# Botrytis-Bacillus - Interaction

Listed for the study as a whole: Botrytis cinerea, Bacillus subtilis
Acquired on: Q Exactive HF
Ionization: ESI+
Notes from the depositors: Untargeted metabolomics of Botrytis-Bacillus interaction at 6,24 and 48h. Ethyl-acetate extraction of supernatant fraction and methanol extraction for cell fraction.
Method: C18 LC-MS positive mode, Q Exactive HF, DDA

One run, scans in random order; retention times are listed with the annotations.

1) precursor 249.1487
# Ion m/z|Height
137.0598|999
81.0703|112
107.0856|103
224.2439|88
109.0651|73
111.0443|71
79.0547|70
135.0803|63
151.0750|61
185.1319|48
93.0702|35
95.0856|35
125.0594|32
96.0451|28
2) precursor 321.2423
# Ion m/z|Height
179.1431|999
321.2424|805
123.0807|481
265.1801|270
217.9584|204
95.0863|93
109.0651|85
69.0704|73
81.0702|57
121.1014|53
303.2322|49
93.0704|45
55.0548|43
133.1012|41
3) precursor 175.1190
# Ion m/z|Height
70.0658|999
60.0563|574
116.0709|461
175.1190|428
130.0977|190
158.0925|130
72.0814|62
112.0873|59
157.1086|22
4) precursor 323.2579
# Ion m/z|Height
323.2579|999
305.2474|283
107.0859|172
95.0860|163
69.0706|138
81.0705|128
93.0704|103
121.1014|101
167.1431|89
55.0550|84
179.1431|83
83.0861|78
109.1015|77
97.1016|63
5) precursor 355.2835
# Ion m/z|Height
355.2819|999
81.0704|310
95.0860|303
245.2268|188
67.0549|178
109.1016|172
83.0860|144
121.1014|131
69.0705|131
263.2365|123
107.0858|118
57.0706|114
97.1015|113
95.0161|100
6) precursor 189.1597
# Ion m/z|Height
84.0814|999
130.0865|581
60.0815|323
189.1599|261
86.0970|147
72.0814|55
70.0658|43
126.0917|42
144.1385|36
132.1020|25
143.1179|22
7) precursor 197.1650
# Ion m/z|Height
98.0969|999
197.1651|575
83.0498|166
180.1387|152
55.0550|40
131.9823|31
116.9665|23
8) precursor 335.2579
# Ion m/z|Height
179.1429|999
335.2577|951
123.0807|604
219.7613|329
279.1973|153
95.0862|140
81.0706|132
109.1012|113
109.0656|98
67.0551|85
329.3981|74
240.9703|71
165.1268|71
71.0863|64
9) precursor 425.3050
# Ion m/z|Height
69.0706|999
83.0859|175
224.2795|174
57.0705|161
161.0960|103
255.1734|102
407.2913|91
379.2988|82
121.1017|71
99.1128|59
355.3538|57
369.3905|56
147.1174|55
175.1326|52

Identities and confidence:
1 (249.1487): The ion is C15H21O3+. Observed at 4.0 min.
2 (321.2423): The ion is C20H33O3+. Observed at 6.0 min.
3 (175.1190): The ion is C6H15N4O2+. Observed at 0.3 min.
4 (323.2579): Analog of FA 18:3;O; mass difference +28.0313, +C2H4. Likely C20H34O3, observed as [M+H]+. Reads as C2H4 more (chain two carbons longer, or two methyls). The scaffold is a hypothesis. Observed at 6.2 min.
5 (355.2835): [M+H]+ of C21H38O4. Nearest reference: MG 18:2; the fit is partial. Observed at 6.0 min.
6 (189.1597): The ion is C9H21N2O2+. Observed at 0.3 min.
7 (197.1650): Peaks explained: 98.0969 C6H12N+, 83.0498 C5H7O+. The ion is C11H21N2O+. Observed at 0.5 min.
8 (335.2579): The ion is C21H35O3+. Observed at 6.3 min.
9 (425.3050): Main product ions: 83.0859 C6H11+, 69.0706 C5H9+, 57.0705 C4H9+. The ion is C28H41O3+. Observed at 6.3 min.
Candidates for C28H40O3 [M+H]+, with the chance of each: Herbarulide, CC(C)C(C)C=CC(C)C1CCC2C3=CC(=O)OC4=CC(=O)CCC4(C)C3CCC21C, p=0.11; something else, p=0.89
